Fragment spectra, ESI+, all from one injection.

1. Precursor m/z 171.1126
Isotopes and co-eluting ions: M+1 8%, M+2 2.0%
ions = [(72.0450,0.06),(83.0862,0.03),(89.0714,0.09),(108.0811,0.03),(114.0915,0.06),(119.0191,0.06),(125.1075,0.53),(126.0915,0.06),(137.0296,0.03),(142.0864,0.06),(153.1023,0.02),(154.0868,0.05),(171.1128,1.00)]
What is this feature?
The ion is C8H15N2O2+. Retention 10.8 min. Energy setting: 35.
Fragment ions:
- 72.0450 C3H6NO+ loss of C5H9NO
- 83.0862 C6H11+ loss of C2H4N2O2
- 89.0714 C3H9N2O+ loss of C5H6O
- 108.0811 C7H10N+ loss of CH5NO2
- 114.0915 C6H12NO+ loss of C2H3NO
- 125.1075 C7H13N2+ loss of CH2O2
- 126.0915 C7H12NO+ loss of CH3NO
- 142.0864 C7H12NO2+ loss of CH3N
- 153.1023 C8H13N2O+ loss of H2O
- 154.0868 C8H12NO2+ loss of NH3
- 171.1128 C8H15N2O2+ (precursor)

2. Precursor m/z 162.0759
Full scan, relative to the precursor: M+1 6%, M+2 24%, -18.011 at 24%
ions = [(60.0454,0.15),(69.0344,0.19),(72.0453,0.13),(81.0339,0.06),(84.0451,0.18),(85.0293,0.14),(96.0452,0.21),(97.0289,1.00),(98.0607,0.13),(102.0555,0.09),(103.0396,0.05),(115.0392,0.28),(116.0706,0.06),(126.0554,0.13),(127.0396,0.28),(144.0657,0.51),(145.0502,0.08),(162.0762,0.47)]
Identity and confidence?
The ion is C6H12NO4+. Retention 10.9 min. Energy setting: 35.
Fragment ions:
- 60.0454 C2H6NO+
- 69.0344 C4H5O+ loss of C2H7NO3
- 72.0453 C3H6NO+ loss of C3H6O3
- 81.0339 C5H5O+ loss of CH7NO3
- 84.0451 C4H6NO+ loss of C2H6O3
- 85.0293 C4H5O2+ loss of C2H7NO2
- 96.0452 C5H6NO+ loss of CH6O3
- 97.0289 C5H5O2+ loss of CH7NO2
- 98.0607 C5H8NO+ loss of CH2O2 + H2O
- 102.0555 C4H8NO2+ loss of C2H4O2
- 103.0396 C4H7O3+ loss of C2H5NO
- 115.0392 C5H7O3+ loss of CH5NO
- 116.0706 C5H10NO2+ loss of CH2O2
- 126.0554 C6H8NO2+ loss of 2 H2O
- 127.0396 C6H7O3+ loss of H2O + NH3
- 144.0657 C6H10NO3+ loss of H2O
- 145.0502 C6H9O4+ loss of NH3
- 162.0762 C6H12NO4+ (precursor)

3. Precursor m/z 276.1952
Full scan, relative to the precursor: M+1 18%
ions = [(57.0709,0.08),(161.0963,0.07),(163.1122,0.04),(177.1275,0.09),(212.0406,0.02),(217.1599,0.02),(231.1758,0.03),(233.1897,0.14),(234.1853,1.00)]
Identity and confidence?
The ion is C17H26NO2+. Retention 10.9 min. Energy setting: 35.
Fragment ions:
- 57.0709 C4H9+
- 161.0963 C11H13O+
- 177.1275 C12H17O+ loss of C5H9NO
- 233.1897 C16H25O+ loss of HNCO
- 234.1853 C15H24NO+ loss of C2H2O

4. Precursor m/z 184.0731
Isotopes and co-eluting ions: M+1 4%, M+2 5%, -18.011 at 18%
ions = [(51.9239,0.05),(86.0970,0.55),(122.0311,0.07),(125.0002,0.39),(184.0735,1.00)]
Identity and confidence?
The ion is C5H15NO4P+. Retention 11.0 min. Energy setting: 35.
Fragment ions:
- 86.0970 C5H12N+ loss of H3PO4
- 125.0002 C2H6O4P+ loss of C3H9N
- 184.0735 C5H15NO4P+ (precursor)

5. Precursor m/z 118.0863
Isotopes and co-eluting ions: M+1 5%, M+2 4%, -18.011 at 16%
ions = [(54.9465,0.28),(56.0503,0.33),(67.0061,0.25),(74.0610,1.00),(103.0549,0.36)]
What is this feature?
The ion is C5H12NO2+. Retention 11.0 min. Energy setting: 35.
Fragment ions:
- 56.0503 C3H6N+ loss of C2H6O2
- 74.0610 C3H8NO+ loss of C2H4O

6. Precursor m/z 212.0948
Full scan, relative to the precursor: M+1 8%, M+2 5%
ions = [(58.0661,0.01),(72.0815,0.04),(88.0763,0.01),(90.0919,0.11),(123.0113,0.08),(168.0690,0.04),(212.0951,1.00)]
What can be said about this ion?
The ion is C7H18NO4S+. Class: Organic sulfonic acids and derivatives. Retention 11.1 min. Energy setting: 35.
Fragment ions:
- 58.0661 C3H8N+
- 72.0815 C4H10N+
- 88.0763 C4H10NO+
- 90.0919 C4H12NO+
- 123.0113 C3H7O3S+ loss of C4H11NO
- 168.0690 C5H14NO3S+ loss of C2H4O
- 212.0951 C7H18NO4S+ (precursor)

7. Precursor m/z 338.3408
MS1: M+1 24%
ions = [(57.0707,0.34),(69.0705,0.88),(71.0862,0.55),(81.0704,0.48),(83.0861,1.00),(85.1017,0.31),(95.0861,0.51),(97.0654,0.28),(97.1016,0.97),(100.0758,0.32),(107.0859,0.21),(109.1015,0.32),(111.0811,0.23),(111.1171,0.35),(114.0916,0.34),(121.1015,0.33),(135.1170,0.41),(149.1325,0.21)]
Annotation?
Lipid FA 22:1 amide (C22H43NO, [M+H]+), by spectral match. Class: fatty acid amide. Retention 11.1 min. Energy setting: 35.
Fragment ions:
- 57.0707 C4H9+
- 69.0705 C5H9+
- 71.0862 C5H11+
- 81.0704 C6H9+
- 83.0861 C6H11+
- 85.1017 C6H13+
- 95.0861 C7H11+
- 97.0654 C6H9O+
- 97.1016 C7H13+
- 100.0758 C5H10NO+
- 107.0859 C8H11+
- 109.1015 C8H13+
- 111.0811 C7H11O+
- 111.1171 C8H15+
- 114.0916 C6H12NO+
- 121.1015 C9H13+
- 135.1170 C10H15+
- 149.1325 C11H17+

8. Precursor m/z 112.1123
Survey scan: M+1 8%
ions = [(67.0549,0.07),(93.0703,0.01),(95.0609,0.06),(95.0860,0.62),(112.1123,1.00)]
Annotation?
The ion is C7H14N+. Retention 11.2 min. Energy setting: 35.
Fragment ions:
- 67.0549 C5H7+ loss of C2H7N
- 95.0860 C7H11+ loss of NH3
- 112.1123 C7H14N+ (precursor)

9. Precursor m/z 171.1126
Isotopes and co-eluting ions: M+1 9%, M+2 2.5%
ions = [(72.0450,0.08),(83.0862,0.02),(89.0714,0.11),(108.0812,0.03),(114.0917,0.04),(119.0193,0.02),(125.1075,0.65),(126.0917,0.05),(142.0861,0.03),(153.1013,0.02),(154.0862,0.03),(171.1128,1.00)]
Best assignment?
The ion is C8H15N2O2+. Retention 11.2 min. Energy setting: 35.
Fragment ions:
- 72.0450 C3H6NO+ loss of C5H9NO
- 89.0714 C3H9N2O+ loss of C5H6O
- 108.0812 C7H10N+ loss of CH5NO2
- 114.0917 C6H12NO+ loss of C2H3NO
- 125.1075 C7H13N2+ loss of CH2O2
- 126.0917 C7H12NO+ loss of CH3NO
- 142.0861 C7H12NO2+ loss of CH3N
- 154.0862 C8H12NO2+ loss of NH3
- 171.1128 C8H15N2O2+ (precursor)

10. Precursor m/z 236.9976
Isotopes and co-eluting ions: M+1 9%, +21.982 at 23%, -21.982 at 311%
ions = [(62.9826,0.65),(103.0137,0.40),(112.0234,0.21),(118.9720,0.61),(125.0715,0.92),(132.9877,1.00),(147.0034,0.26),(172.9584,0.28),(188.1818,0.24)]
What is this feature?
No confident match or formula. Retention 11.2 min. Energy setting: 35.

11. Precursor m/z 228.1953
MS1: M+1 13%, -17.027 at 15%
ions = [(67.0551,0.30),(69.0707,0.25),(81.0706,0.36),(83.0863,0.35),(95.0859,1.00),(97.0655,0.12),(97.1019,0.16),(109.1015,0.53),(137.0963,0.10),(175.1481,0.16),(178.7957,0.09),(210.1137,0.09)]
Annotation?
The ion is C13H26NO2+. Retention 11.3 min. Energy setting: 35.
Fragment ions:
- 67.0551 C5H7+
- 69.0707 C5H9+
- 81.0706 C6H9+
- 83.0863 C6H11+
- 95.0859 C7H11+
- 97.0655 C6H9O+
- 97.1019 C7H13+
- 109.1015 C8H13+
- 175.1481 C13H19+ loss of 2 H2O + NH3

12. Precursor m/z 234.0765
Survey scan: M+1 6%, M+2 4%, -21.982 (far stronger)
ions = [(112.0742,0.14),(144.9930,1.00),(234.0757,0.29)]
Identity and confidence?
Likely formula C7H17NO4S ([M+Na]+, ion C7H17NNaO4S+). Class: Organic sulfonic acids and derivatives. Retention 11.3 min. Energy setting: 35.
Fragment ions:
- 112.0742 C4H11NNaO+
- 144.9930 C3H6NaO3S+ loss of C4H11NO
- 234.0757 C7H17NNaO4S+ (precursor)
Chance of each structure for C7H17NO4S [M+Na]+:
- C[N+](C)(CCO)CCCS(=O)(=O)[O-] 0.33
- not listed 0.67

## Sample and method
Species: Homo sapiens
Instrument: Thermo Q Exactive Orbitrap
Treatment: IL-2 and IL-15 stimulation
Time: day 3
Material: primary NK cells from blood
Data set: Primary human and mouse NK cell metabolomics
